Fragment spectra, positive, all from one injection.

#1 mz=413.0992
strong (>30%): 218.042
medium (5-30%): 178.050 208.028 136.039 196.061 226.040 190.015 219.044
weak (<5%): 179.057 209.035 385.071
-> Composition C18H18N2NaO8+; not identified further. Retention time: 1.7 min.
Assigned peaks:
218.042: C9H9NNaO4+ (C9H9NO4 lost)
179.057: C10H8N2Na+
178.050: C9H8NO3+
136.039: C7H6NO2+

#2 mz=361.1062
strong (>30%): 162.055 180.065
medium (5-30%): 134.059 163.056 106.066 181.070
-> C17H17N2O7+; most likely C17H16N2O7 as [M+H]+. No structure assigned. Retention time: 3.4 min.
Assigned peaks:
180.065: C9H10NO3+ (C8H7NO4 lost)
162.055: C9H8NO2+ (C8H9NO5 lost)
134.059: C8H8NO+
106.066: C7H8N+

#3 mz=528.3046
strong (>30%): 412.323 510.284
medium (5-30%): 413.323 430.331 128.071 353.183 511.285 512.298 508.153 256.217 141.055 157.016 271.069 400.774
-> C27H46NO7S+; most likely C27H45NO7S as [M+H]+. No structure assigned. Retention time: 3.7 min.
Assigned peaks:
510.284: C27H44NO6S+ (H2O lost)
430.331: C27H44NO3+ (H2O4S lost)
413.323: C24H45O5+ (C3HNO2S lost)
412.323: C24H46NO2S+ (C3O5 lost)
353.183: C18H27NO6+•
157.016: C3H9O5S+

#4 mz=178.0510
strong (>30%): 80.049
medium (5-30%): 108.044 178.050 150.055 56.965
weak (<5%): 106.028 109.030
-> Composition C9H8NO3+; not identified further. May be an in-source fragment of scan 1. Retention time: 1.7 min.
Assigned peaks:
178.050: C9H8NO3+ precursor
150.055: C8H8NO2+ (CO lost)
108.044: C6H6NO+ (C3H2O2 lost)
106.028: C6H4NO+ (C3H4O2 lost)
80.049: C5H6N+ (C4H2O3 lost)

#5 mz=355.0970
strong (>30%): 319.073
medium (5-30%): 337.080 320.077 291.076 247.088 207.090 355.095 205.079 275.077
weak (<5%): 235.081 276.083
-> Unknown. Retention time: 3.1 min.

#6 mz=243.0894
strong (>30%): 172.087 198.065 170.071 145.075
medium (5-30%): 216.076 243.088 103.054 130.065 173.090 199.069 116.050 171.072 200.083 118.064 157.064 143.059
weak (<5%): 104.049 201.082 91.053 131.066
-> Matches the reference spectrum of lumichrome. Formula C12H10N4O2, ion [M+H]+, structure Cc1cc2nc3nc(O)nc(O)c3nc2cc1C. Retention time: 3.5 min.
Assigned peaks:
243.088: C12H11N4O2+ precursor
216.076: C11H10N3O2+ (HCN lost)
198.065: C11H8N3O+ (CH3NO lost)
172.087: C10H10N3+ (C2HNO2 lost)
170.071: C10H8N3+ (C2H3NO2 lost)
145.075: C9H9N2+ (C3H2N2O2 lost)
130.065: C9H8N+ (C3H3N3O2 lost)
118.064: C8H8N+ (C4H3N3O2 lost)
103.054: C8H7+ (C4H4N4O2 lost)
91.053: C7H7+ (C5H4N4O2 lost)

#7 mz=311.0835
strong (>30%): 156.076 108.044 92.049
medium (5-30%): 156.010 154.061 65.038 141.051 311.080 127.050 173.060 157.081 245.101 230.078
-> [M+H]+, C12H14N4O4S, COc1cc(NS(=O)(=O)c2ccc(N)cc2)nc(OC)n1, Sulfadimethoxine [level 2] Ambiguous: Sulfadoxine (COc1ncnc(NS(=O)(=O)c2ccc(N)cc2)c1OC) fits too. Retention time: 3.9 min.
Assigned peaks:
311.080: C12H15N4O4S+ precursor
156.076: C6H10N3O2+ (C6H5NO2S lost)
156.010: C4H4N4OS+•
154.061: C6H8N3O2+ (C6H7NO2S lost)
127.050: C5H7N2O2+ (C7H8N2O2S lost)
108.044: C6H6NO+
92.049: C6H6N+
65.038: C5H5+

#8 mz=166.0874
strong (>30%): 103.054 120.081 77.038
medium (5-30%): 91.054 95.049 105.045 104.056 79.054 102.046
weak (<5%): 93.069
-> Phenylalanine, C9H11NO2, [M+H]+, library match (level 2). SMILES NC(Cc1ccccc1)C(=O)O. Retention time: 0.5 min.
Assigned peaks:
120.081: C8H10N+ phenylalanine immonium
103.054: C8H7+ (CH5NO2 lost)
93.069: C7H9+ (piece *Cc1ccccc1)
91.054: C7H7+ benzyl/tropylium
79.054: C6H7+ (piece *c1ccccc1)
77.038: C6H5+ phenyl

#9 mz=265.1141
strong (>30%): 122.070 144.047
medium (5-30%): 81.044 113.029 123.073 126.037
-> C12H17N4OS, seen as [M]+. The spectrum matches Thiamine, c1(=N)[nH]c(C)ncc1C[n+]1csc(CCO)c1C (MSI level 2). Retention time: 0.3 min.
Assigned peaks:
144.047: C6H10NOS+ (C6H7N3 lost)
126.037: C6H8NS+ (C6H9N3O lost)
122.070: C6H8N3+ (piece *Cc1cnc(C)[nH]c1=N)
81.044: C4H5N2+ (C8H12N2OS lost)

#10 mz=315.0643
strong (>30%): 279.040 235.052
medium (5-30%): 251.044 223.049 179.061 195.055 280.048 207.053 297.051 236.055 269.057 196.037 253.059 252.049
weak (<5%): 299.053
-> C15H11N2O6+; most likely C15H10N2O6 as [M+H]+. No structure assigned. Retention time: 1.6 min.
Assigned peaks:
280.048: C15H8N2O4+•
253.059: C14H9N2O3+ (CH2O3 lost)
223.049: C13H7N2O2+ (C2H4O4 lost)
195.055: C12H7N2O+ (C3H4O5 lost)

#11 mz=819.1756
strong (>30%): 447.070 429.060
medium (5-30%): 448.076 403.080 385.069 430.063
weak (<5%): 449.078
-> Unknown. Retention time: 1.7 min.

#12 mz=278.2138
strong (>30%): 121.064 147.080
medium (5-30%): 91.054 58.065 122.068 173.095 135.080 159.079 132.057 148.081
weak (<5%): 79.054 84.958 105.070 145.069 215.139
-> Tentative: Venlafaxine (C17H27NO2, [M+H]+), c1cc(C(CN(C)C)C2(O)CCCCC2)ccc1OC, or a close isomer. Retention time: 3.7 min.
Assigned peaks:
147.080: C10H11O+ (C7H17NO lost)
135.080: C9H11O+ (C8H17NO lost)
121.064: C8H9O+ (C9H19NO lost)

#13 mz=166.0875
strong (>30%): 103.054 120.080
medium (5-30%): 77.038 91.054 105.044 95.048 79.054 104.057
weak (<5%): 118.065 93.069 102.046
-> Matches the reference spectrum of Phenylalanine. Formula C9H11NO2, ion [M+H]+, structure NC(Cc1ccccc1)C(=O)O. Retention time: 0.5 min.
Assigned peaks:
120.080: C8H10N+ phenylalanine immonium
118.065: C8H8N+ (CH4O2 lost)
103.054: C8H7+ (CH5NO2 lost)
93.069: C7H9+ (piece *Cc1ccccc1)
91.054: C7H7+ benzyl/tropylium
79.054: C6H7+ (piece *c1ccccc1)
77.038: C6H5+ phenyl

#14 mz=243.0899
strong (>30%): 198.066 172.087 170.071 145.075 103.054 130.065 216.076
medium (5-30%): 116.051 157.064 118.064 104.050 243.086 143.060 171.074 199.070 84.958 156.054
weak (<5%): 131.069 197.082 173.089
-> [M+H]+, C12H10N4O2, Cc1cc2nc3nc(O)nc(O)c3nc2cc1C, lumichrome [level 2]. Retention time: 3.5 min.
Assigned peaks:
243.086: C12H11N4O2+ precursor
216.076: C11H10N3O2+ (HCN lost)
198.066: C11H8N3O+ (CH3NO lost)
197.082: C11H9N4+ (CH2O2 lost)
172.087: C10H10N3+ (C2HNO2 lost)
170.071: C10H8N3+ (C2H3NO2 lost)
145.075: C9H9N2+ (C3H2N2O2 lost)
143.060: C9H7N2+ (C3H4N2O2 lost)
130.065: C9H8N+ (C3H3N3O2 lost)
118.064: C8H8N+ (C4H3N3O2 lost)
103.054: C8H7+ (C4H4N4O2 lost)

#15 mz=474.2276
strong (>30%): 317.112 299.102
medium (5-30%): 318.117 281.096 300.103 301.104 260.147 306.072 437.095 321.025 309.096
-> Composition C24H32N3O7+; not identified further. Retention time: 3.5 min.
Assigned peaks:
317.112: C16H17N2O5+ (C8H15NO2 lost)
309.096: C15H17O7+ (C9H15N3 lost)
299.102: C16H15N2O4+ (C8H17NO3 lost)
281.096: C21H13O+ (C3H19N3O6 lost)
260.147: C12H22NO5+

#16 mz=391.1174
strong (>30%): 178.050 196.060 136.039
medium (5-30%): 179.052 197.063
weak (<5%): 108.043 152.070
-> Composition C18H19N2O8+; not identified further. Retention time: 1.7 min.
Assigned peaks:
196.060: C9H10NO4+ (C9H9NO4 lost)
178.050: C9H8NO3+
152.070: C8H10NO2+
136.039: C7H6NO2+
108.043: C6H6NO+

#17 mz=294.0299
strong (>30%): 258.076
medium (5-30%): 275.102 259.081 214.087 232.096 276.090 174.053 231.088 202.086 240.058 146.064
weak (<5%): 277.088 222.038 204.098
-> Not annotated. Retention time: 2.8 min.

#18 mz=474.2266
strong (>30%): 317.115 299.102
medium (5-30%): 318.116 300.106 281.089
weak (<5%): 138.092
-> Composition C24H32N3O7+; not identified further. Retention time: 3.4 min.
Assigned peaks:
317.115: C21H17O3+ (C3H15N3O4 lost)
299.102: C16H15N2O4+ (C8H17NO3 lost)
138.092: C8H12NO+

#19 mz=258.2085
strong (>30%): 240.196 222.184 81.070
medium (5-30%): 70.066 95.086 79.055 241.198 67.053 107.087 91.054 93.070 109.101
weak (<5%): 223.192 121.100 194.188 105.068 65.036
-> C14H28NO3+; most likely C14H27NO3 as [M+H]+. No structure assigned. Retention time: 2.9 min.
Structure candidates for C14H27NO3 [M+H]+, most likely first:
CC1NC(CCCCCCCC(=O)O)CCC1O, p=20%
none of these, p=80%
Assigned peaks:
240.196: C14H26NO2+ (H2O lost)
222.184: C14H24NO+ (2 H2O lost)
121.100: C9H13+ (C5H15NO3 lost)
109.101: C8H13+ (C6H15NO3 lost)
93.070: C7H9+ (C7H19NO3 lost)
91.054: C7H7+ (C7H21NO3 lost)
81.070: C6H9+ (C8H19NO3 lost)
79.055: C6H7+ (C8H21NO3 lost)
70.066: C4H8N+ (C10H20O3 lost)
67.053: C5H7+ (C9H21NO3 lost)

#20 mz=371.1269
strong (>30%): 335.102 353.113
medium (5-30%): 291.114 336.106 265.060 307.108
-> Composition C19H19N2O6+; not identified further. Retention time: 3.2 min.
Assigned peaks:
353.113: C19H17N2O5+ (H2O lost)
335.102: C19H15N2O4+ (2 H2O lost)
307.108: C18H15N2O3+ (CH2O2 + H2O lost)
265.060: C15H9N2O3+ (C4H10O3 lost)

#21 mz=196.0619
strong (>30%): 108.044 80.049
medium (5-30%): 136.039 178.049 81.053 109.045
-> Composition C9H10NO4+; not identified further. Retention time: 1.7 min.
Assigned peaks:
178.049: C9H8NO3+ (H2O lost)
136.039: C7H6NO2+ (C2H4O2 lost)
108.044: C6H6NO+ (C3H4O3 lost)
80.049: C5H6N+ (C4H4O4 lost)

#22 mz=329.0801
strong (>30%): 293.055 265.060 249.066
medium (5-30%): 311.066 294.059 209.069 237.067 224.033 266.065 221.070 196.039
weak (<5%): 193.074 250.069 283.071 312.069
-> C16H13N2O6+; most likely C16H12N2O6 as [M+H]+. No structure assigned. Retention time: 1.1 min.
Structure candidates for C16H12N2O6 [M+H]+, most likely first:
Actinocin, Cc1c2oc3c(C)ccc(C(=O)O)c3nc-2c(C(=O)O)c(N)c1=O, p=11%
none of these, p=89%
Assigned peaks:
311.066: C16H11N2O5+ (H2O lost)
293.055: C16H9N2O4+ (2 H2O lost)
283.071: C15H11N2O4+ (CH2O2 lost)
265.060: C15H9N2O3+ (CH2O2 + H2O lost)
249.066: C15H9N2O2+ (CH4O4 lost)
221.070: C14H9N2O+ (C2H4O5 lost)
209.069: C13H9N2O+ (C3H4O5 lost)

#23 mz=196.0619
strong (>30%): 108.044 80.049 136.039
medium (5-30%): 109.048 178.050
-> Composition C9H10NO4+; not identified further. Retention time: 1.7 min.
Assigned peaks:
178.050: C9H8NO3+ (H2O lost)
136.039: C7H6NO2+ (C2H4O2 lost)
108.044: C6H6NO+ (C3H4O3 lost)
80.049: C5H6N+ (C4H4O4 lost)

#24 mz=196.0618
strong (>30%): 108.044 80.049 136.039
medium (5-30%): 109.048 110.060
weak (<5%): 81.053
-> Composition C9H10NO4+; not identified further. Likely class: Benzene and substituted derivatives. Retention time: 1.7 min.
Assigned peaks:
136.039: C7H6NO2+ (C2H4O2 lost)
110.060: C6H8NO+ (C3H2O3 lost)
108.044: C6H6NO+ (C3H4O3 lost)
80.049: C5H6N+ (C4H4O4 lost)

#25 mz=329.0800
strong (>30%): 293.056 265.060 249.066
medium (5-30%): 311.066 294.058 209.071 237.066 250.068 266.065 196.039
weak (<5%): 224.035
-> C16H13N2O6+; most likely C16H12N2O6 as [M+H]+. No structure assigned. Retention time: 1.2 min.
Structure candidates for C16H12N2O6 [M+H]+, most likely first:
Actinocin, Cc1c2oc3c(C)ccc(C(=O)O)c3nc-2c(C(=O)O)c(N)c1=O, p=11%
none of these, p=89%
Assigned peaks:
311.066: C16H11N2O5+ (H2O lost)
293.056: C16H9N2O4+ (2 H2O lost)
265.060: C15H9N2O3+ (CH2O2 + H2O lost)
249.066: C15H9N2O2+ (CH4O4 lost)
237.066: C14H9N2O2+ (C2H4O4 lost)
209.071: C13H9N2O+ (C3H4O5 lost)

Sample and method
Organism: Homo sapiens
Acquired on: maXis
Preparation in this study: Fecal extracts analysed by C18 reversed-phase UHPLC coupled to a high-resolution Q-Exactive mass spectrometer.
Material: feces
Clinical group: ulcerative colitis
Study: IBD Severity Part 2 Human Samples
Tags: Human, IBD, Fecal, Serum
Accession: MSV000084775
